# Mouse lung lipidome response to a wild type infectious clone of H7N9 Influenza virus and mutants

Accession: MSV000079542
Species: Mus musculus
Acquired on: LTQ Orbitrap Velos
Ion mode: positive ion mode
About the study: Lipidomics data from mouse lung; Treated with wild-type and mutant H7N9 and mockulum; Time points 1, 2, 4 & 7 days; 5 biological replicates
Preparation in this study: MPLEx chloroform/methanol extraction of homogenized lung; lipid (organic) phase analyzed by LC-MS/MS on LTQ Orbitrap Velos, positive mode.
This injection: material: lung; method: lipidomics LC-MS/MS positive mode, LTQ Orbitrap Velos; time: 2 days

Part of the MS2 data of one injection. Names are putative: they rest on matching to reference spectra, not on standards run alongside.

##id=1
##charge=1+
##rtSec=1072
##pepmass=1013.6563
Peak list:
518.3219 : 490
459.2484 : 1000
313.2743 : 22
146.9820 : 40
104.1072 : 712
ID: Composition C48H100N2NaO14P2+; not identified further.

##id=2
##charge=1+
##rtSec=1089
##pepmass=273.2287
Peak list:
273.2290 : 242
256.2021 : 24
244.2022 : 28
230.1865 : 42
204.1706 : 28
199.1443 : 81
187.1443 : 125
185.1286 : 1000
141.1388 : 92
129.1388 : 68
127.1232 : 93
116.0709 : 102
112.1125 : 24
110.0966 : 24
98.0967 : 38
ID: Assigned ions: 187.1443 C9H19N2O2+, 185.1286 C9H17N2O2+, 127.1232 C7H15N2+, 116.0709 C5H10NO2+. Ion C13H29N4O2+, likely [M+H]+ of C13H28N4O2; structure open.

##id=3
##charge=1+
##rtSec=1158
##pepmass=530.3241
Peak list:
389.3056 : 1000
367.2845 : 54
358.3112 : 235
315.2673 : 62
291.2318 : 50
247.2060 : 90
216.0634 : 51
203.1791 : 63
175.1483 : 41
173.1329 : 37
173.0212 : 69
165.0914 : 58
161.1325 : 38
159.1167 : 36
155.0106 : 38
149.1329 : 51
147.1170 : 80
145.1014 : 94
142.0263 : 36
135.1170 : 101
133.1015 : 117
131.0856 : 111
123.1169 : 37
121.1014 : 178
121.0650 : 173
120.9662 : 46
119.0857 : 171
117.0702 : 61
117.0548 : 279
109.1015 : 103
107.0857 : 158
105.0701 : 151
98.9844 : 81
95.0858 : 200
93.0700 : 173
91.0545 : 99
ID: Assigned ions: 389.3056 C25H41O3+, 358.3112 C24H40NO+, 117.0548 C5H9O3+. lysophosphatidylethanolamine; LPE 22:4; C27H48NO7P; [M+H]+.

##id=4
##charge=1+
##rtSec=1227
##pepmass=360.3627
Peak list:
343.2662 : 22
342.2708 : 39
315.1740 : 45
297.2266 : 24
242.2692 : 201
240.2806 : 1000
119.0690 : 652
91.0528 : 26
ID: Composition C25H46N+; not identified further.

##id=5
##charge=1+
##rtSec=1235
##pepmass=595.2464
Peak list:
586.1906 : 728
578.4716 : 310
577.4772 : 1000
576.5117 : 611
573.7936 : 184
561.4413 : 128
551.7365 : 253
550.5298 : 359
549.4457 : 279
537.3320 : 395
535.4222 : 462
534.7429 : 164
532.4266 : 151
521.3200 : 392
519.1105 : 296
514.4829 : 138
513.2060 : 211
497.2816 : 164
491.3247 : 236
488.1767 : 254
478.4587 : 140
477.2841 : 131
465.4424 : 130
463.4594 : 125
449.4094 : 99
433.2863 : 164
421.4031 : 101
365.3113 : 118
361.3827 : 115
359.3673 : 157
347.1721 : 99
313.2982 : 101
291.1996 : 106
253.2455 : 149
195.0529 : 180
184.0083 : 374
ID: Not annotated.

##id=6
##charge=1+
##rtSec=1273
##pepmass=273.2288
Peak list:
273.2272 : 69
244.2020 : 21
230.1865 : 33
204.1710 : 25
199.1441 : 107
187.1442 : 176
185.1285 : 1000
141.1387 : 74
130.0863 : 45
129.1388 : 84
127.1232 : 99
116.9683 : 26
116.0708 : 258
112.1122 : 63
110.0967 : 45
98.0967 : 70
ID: Assigned ions: 199.1441 C10H19N2O2+, 187.1442 C9H19N2O2+, 185.1285 C9H17N2O2+, 129.1388 C7H17N2+, 127.1232 C7H15N2+, 116.0708 C5H10NO2+. Ion C13H29N4O2+, likely [M+H]+ of C13H28N4O2; structure open.

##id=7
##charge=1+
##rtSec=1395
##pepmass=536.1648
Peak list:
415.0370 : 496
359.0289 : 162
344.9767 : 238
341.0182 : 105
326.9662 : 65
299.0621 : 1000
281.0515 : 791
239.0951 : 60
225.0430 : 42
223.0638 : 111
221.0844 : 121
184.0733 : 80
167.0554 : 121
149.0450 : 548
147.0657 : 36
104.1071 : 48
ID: Not annotated.

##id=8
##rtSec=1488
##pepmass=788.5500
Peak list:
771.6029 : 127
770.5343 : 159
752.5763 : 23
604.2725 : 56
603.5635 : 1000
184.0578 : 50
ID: No annotation.

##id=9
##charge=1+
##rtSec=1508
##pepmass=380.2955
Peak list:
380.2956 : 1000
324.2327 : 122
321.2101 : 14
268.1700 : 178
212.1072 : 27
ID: Fragment formulas: 324.2327 C22H30NO+, 268.1700 C18H22NO+, 212.1072 C14H14NO+. Ion C26H38NO+, likely [M+H]+ of C26H37NO; structure open.
Structure candidates for C26H37NO [M+H]+, most likely first: 2-phenyl-N-(2,4,6-tritert-butylphenyl)acetamide, CC(C)(C)c1cc(C(C)(C)C)c(NC(=O)Cc2ccccc2)c(C(C)(C)C)c1 22% | Cc1ccc(C(=O)Nc2c(C(C)(C)C)cc(C(C)(C)C)cc2C(C)(C)C)cc1 (in silico) 4% | something else 74%

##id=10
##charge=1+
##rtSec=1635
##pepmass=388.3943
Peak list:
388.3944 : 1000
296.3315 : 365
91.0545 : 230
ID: Assigned ions: 296.3315 C20H42N+, 91.0545 C7H7+. [M]+ of C27H50N: N-Benzyldimethylstearyl ammonium, CCCCCCCCCCCCCCCCCC[N+](C)(C)Cc1ccccc1, or an isomer much like it.
Structure candidates for C27H50N [M]+, most likely first: N-Benzyldimethylstearyl ammonium, CCCCCCCCCCCCCCCCCC[N+](C)(C)Cc1ccccc1 97% | something else 3%

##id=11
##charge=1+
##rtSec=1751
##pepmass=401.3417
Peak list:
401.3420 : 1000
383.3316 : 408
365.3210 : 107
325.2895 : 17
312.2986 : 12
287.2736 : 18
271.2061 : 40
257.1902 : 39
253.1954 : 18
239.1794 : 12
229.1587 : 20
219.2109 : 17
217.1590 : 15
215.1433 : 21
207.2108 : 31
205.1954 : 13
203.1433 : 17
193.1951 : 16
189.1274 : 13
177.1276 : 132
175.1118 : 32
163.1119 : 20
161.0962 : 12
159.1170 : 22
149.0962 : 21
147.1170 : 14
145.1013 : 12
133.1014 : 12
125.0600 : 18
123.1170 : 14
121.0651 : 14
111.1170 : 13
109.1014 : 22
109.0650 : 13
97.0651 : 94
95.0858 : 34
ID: Peaks explained: 383.3316 C27H43O+, 365.3210 C27H41+, 271.2061 C19H27O+, 257.1902 C18H25O+, 177.1276 C12H17O+, 97.0651 C6H9O+. Tentative: 7-alpha-hydroxy-4-cholesten-3-one (C27H44O2, [M+H]+), CC(C)CCCC(C)C1CCC2C3C(O)CC4=CC(=O)CCC4(C)C3CCC12C, or a close isomer. Ambiguous: 7alpha-Hydroxy-4-cholesten-3-one (CC(C)CCCC(C)C1CCC2C3C(O)C=C4CC(=O)CCC4(C)C3CCC12C) fits too.

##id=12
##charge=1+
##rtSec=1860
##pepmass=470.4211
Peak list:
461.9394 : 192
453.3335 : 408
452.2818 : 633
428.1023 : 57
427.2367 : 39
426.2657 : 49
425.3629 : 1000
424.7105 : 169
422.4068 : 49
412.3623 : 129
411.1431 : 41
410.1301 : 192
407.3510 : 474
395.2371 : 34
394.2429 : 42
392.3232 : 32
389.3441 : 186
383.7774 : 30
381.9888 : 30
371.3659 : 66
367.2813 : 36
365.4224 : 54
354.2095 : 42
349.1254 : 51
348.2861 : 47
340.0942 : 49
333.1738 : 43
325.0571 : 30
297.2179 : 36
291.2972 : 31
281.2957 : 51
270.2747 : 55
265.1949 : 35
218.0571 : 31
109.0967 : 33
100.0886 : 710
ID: Assigned ions: 425.3629 C26H49O4+, 407.3510 C26H47O3+, 389.3441 C26H45O2+. Composition C28H56NO4+; not identified further.

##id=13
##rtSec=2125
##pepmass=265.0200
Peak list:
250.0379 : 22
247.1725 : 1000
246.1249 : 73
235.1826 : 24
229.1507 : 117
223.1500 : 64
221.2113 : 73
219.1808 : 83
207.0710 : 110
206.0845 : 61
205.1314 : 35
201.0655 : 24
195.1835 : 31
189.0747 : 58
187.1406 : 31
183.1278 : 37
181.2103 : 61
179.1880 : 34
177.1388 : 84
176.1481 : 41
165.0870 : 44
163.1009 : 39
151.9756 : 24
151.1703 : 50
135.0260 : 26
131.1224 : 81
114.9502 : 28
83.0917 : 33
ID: No confident match or formula.

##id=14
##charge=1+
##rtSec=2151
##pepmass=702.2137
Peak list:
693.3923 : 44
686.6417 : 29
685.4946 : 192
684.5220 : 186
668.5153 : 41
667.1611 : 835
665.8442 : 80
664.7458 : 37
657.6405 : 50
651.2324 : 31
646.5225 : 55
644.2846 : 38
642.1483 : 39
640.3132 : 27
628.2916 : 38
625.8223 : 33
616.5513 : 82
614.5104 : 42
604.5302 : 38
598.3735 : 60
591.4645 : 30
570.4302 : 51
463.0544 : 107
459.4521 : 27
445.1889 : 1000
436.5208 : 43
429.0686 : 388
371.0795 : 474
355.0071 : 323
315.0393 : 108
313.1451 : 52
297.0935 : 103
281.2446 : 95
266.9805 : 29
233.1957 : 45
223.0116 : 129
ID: Formula C30H34F3N3O13 ([M+H]+), rings plus double bonds: 14. No structure assigned.

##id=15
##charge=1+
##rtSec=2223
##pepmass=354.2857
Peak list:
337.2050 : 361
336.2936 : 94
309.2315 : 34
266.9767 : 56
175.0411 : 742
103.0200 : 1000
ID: Not annotated.

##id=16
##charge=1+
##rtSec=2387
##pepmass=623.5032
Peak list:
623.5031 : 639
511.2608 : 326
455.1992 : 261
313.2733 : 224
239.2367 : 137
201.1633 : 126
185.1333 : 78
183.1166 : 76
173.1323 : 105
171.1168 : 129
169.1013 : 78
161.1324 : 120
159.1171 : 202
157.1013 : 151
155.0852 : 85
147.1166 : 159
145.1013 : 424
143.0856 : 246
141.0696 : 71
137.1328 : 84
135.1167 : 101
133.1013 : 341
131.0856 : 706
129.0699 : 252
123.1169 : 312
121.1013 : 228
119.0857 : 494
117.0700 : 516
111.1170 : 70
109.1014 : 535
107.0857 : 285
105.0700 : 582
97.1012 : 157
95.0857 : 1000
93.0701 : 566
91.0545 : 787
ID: Fragment formulas: 131.0856 C10H11+, 95.0857 C7H11+, 91.0545 C7H7+. Composition C41H67O4+; not identified further.

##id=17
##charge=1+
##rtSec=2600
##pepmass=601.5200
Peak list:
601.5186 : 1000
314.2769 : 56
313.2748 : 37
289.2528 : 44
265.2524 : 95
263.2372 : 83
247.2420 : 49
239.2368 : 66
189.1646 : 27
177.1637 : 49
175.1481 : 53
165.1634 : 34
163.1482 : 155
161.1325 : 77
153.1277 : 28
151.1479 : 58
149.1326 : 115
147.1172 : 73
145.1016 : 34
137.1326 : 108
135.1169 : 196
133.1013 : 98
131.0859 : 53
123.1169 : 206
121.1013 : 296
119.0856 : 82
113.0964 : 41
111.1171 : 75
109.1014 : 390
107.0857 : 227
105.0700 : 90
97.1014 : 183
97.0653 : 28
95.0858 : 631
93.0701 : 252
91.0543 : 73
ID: Assigned ions: 121.1013 C9H13+, 109.1014 C8H13+, 95.0858 C7H11+. Ion C39H69O4+, likely [M+H-H2O]+ of C39H70O5; structure open.

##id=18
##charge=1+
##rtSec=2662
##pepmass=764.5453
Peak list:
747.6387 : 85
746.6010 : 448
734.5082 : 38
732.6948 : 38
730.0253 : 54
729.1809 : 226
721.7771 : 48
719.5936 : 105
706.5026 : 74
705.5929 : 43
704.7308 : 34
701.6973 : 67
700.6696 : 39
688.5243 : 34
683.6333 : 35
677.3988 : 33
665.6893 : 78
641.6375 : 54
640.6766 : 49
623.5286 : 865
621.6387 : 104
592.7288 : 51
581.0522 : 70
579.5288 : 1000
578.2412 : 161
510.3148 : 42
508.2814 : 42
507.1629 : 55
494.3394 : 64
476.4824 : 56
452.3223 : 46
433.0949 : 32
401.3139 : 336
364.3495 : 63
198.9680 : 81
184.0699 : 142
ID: Composition C40H79NO10P+; not identified further.
